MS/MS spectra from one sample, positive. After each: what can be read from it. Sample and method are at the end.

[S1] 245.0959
- intense, above 50% of base peak: 181.0978 [C9H13N2O2+ loss of CH4OS]
- moderate, 15-50%: 125.0718 [C6H9N2O+ loss of C4H8O2S]
- faint, below 15%: 84.0441, 86.0959 [C5H12N+ loss of C5H5NO3S], 142.1238, 153.1017, 182.1001, 198.1243, 198.1675, 201.1246, 226.1637, 227.1628, 229.0669, 243.1910, 245.0965 [C10H17N2O3S+ (precursor)]
Interpretation: Ion formula C10H17N2O3S+; adduct and structure open. Class: Carboxylic acids and derivatives. (p = 1.00). It comes off at 0.5 min.

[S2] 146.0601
- intense, above 50% of base peak: 118.0646 [C8H8N+ loss of CO], 146.0605 [C9H8NO+ (precursor)]
- faint, below 15%: 91.0536 [C7H7+ loss of C2HNO], 117.0579 [C8H7N+•], 119.0682, 144.0772
Interpretation: Ion formula C9H8NO+; adduct and structure open. (p = 1.00). It comes off at 0.9 min.

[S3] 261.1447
- intense, above 50% of base peak: 84.0441 [C4H6NO+ loss of C7H15NO4], 86.0958 [C5H12N+ loss of C6H9NO5], 132.1012 [C6H14NO2+ loss of C5H7NO3]
- moderate, 15-50%: 157.1338, 243.1323, 244.1168 [C11H18NO5+ loss of NH3], 244.1669, 261.1437 [C11H21N2O5+ (precursor)]
- faint, below 15%: 84.0794, 85.0471, 86.0603 [C4H8NO+ loss of C7H13NO4], 87.1026, 101.1072, 102.0540 [C4H8NO2+ loss of C7H13NO3], 110.0715, 120.0846, 129.1008, 130.0495 [C5H8NO3+ loss of C6H13NO2], 130.0816, 133.1061, 142.0539, 147.1123, 148.0620, 152.1123, 167.0827, 169.0854 [C9H13O3+ loss of C2H8N2O2], 171.1111, 185.1298, 195.0780, 197.1286, 198.1115 [C10H16NO3+ loss of CH5NO2], 199.1189, 215.1362, 219.1434, 226.1545, 245.1261
Interpretation: Tentative: gamma-Glutamylleucine (C11H20N2O5, [M+H]+), CC(C)CC(NC(=O)CCC(N)C(=O)O)C(=O)O, or a close isomer. (Organic acids and derivatives > Carboxylic acids and derivatives). It comes off at 1.0 min.

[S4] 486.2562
- intense, above 50% of base peak: 229.1548 [C11H21N2O3+]
- moderate, 15-50%: 129.0656 [C5H9N2O2+], 258.1089 [C10H16N3O5+]
- faint, below 15%: 84.0438 [C4H6NO+], 86.0965 [C5H12N+], 102.0547 [C4H8NO2+], 147.0759 [C5H11N2O3+], 173.0934, 173.1291, 181.0971, 183.1517, 197.1279, 201.0873 [C8H13N2O4+], 225.1245 [C11H17N2O3+], 230.1137, 230.1574, 240.0990 [C10H14N3O4+], 241.0815, 242.1492, 244.1293 [C10H18N3O4+], 259.1110, 270.1110, 288.1200, 400.1898, 486.2532 [C21H36N5O8+ (precursor)]
Interpretation: C21H36N5O8+; most likely C21H35N5O8 as [M+H]+. No structure assigned. (p = 0.96). It comes off at 1.2 min.

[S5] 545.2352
- intense, above 50% of base peak: 159.0916 [C10H11N2+], 545.2346 [C25H33N6O8+ (precursor)]
- moderate, 15-50%: 125.0704 [C6H9N2O+], 256.1448 [C15H18N3O+], 284.1395 [C16H18N3O2+], 399.1667 [C20H23N4O5+ loss of C5H10N2O3]
- faint, below 15%: 84.0436 [C4H6NO+], 97.0762 [C5H9N2+], 115.0531, 120.0811 [C8H10N+], 126.0712, 130.0648 [C9H8N+], 132.0804 [C9H10N+], 142.0658 [C10H8N+], 144.0802 [C10H10N+], 147.0758 [C5H11N2O3+], 155.0806, 160.0943, 170.0598 [C11H8NO+], 171.0617, 185.0562, 187.0867 [C11H11N2O+], 202.0837, 211.1228 [C14H15N2+], 245.0785, 257.1468, 262.1024, 285.0880, 285.1424, 360.6854, 400.1688, 431.1555 [C20H23N4O7+ loss of C5H10N2O], 448.1831 [C20H26N5O7+ loss of C5H7NO], 449.1852, 527.2209, 528.2086
Interpretation: C25H33N6O8+; most likely C25H32N6O8 as [M+H]+. No structure assigned. Class: Polypeptides. (p = 0.99). It comes off at 1.3 min.
Structure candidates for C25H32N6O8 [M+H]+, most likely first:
- NC(=O)CCC(NC(=O)C(CC(=O)O)NC(=O)C(Cc1c[nH]c2ccccc12)NC(=O)C1CCCN1)C(=O)O (in silico), p=0.21
- something else, p=0.79

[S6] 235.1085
- intense, above 50% of base peak: 120.0809 [C8H10N+ loss of C4H5NO3], 235.1080 [C12H15N2O3+ (precursor)]
- moderate, 15-50%: 86.0966, 207.1143 [C11H15N2O2+ loss of CO]
- faint, below 15%: 81.0455, 84.0807 [C5H10N+ loss of C7H5NO3], 87.0534, 98.0645, 105.0684, 114.0462, 119.0735, 130.0829, 132.0489, 132.0786, 136.0761 [C8H10NO+ loss of C4H5NO2], 142.0540, 144.0541, 144.0776, 148.0724, 156.0822, 159.0906, 160.0742, 162.0896, 166.0879, 172.0700, 172.1110, 173.0964, 178.1135, 180.0784, 189.1037, 190.1231, 205.1238, 208.1176, 217.1031, 219.1118, 220.0066
Interpretation: Ion formula C12H15N2O3+; adduct and structure open. Class: Carboxylic acids and derivatives. (p = 0.98). It comes off at 1.5 min.
Structure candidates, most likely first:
- Ser-phe, NC(CO)C(=O)NC(Cc1ccccc1)C(=O)O as [M+H-H2O]+, p=0.22
- CYCLO(-PHE-SER), O=C1NC(Cc2ccccc2)C(=O)NC1CO as [M+H]+, p=0.16
- something else, p=0.62

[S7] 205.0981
- intense, above 50% of base peak: 120.0799 [C8H10N+ loss of C3H3NO2], 205.0987 [C11H13N2O2+ (precursor)]
- moderate, 15-50%: 177.1002, 188.0700 [C11H10NO2+ loss of NH3]
- faint, below 15%: 84.0445, 91.0539 [C7H7+ loss of C4H6N2O2], 103.0407, 103.0529, 105.0712, 106.0638, 110.0720, 114.0427, 115.0547 [C9H7+ loss of C2H6N2O2], 116.0476, 117.0604, 118.0681, 121.0883, 123.1193, 128.1054, 130.0610, 131.0490 [C9H7O+ loss of C2H6N2O], 132.0150, 132.0459, 132.0810 [C9H10N+ loss of C2H3NO2], 133.0842, 134.0636, 144.0871, 146.0605 [C9H8NO+ loss of C2H5NO], 149.0808, 149.1034, 161.0721, 176.0883, 178.1171, 181.0758, 188.1102, 189.0752
Interpretation: Ion formula C11H13N2O2+; adduct and structure open. (p = 1.00). It comes off at 1.5 min.
Structure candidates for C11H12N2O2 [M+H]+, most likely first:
- O=C1CNC(=O)C(Cc2ccccc2)N1, p=0.25
- something else, p=0.75

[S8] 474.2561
- intense, above 50% of base peak: 214.1187 [C9H16N3O3+], 243.1362 [C14H17N3O+•], 261.1456 [C11H21N2O5+], 343.1599 [C14H23N4O6+ loss of C6H13NO2]
- moderate, 15-50%: 86.0961 [C5H12N+], 102.0552 [C4H8NO2+], 132.1008, 158.1173 [C8H16NO2+], 186.1216, 197.0918 [C9H13N2O3+], 197.1291 [C10H17N2O2+], 244.0945, 375.1861 [C15H27N4O7+ loss of C5H9NO], 411.2250 [C19H31N4O6+ loss of CH5NO2], 439.2213 [C20H31N4O7+ loss of H2O + NH3], 457.2341, 474.2534 [C20H36N5O8+ (precursor)]
- faint, below 15%: 84.0443 [C4H6NO+], 110.0711 [C5H8N3+], 127.0861 [C6H11N2O+], 141.1011, 157.0588, 169.0955 [C6H11N5O+•], 216.0977 [C8H14N3O4+], 229.1561 [C11H21N2O3+], 244.1355, 245.0806 [C14H13O4+], 245.1184 [C15H17O3+], 249.0914 [C17H13O2+], 315.1657 [C13H23N4O5+ loss of C7H13NO3], 326.1364, 344.1623, 357.1758 [C15H25N4O6+ loss of C5H11NO2], 358.1659 [C18H22N4O4+•], 376.1778, 393.2126 [C19H29N4O5+ loss of CH7NO3]
Interpretation: C20H36N5O8+; most likely C20H35N5O8 as [M+H]+. No structure assigned. (p = 0.98). It comes off at 1.8 min.

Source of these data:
Organism: Escherichia coli
Mass spectrometer: maXis 4G
Preparation in this study: Direct injection of untreated culture supernatant (no SPE) on a maXis 4G QTOF mass spectrometer.
Setting: American Gut bloom isolates
Material: culture supernatant
Method: direct injection, maXis 4G
Extract: untreated, no SPE
Title: AMG Bloom Attack untreated supernatant
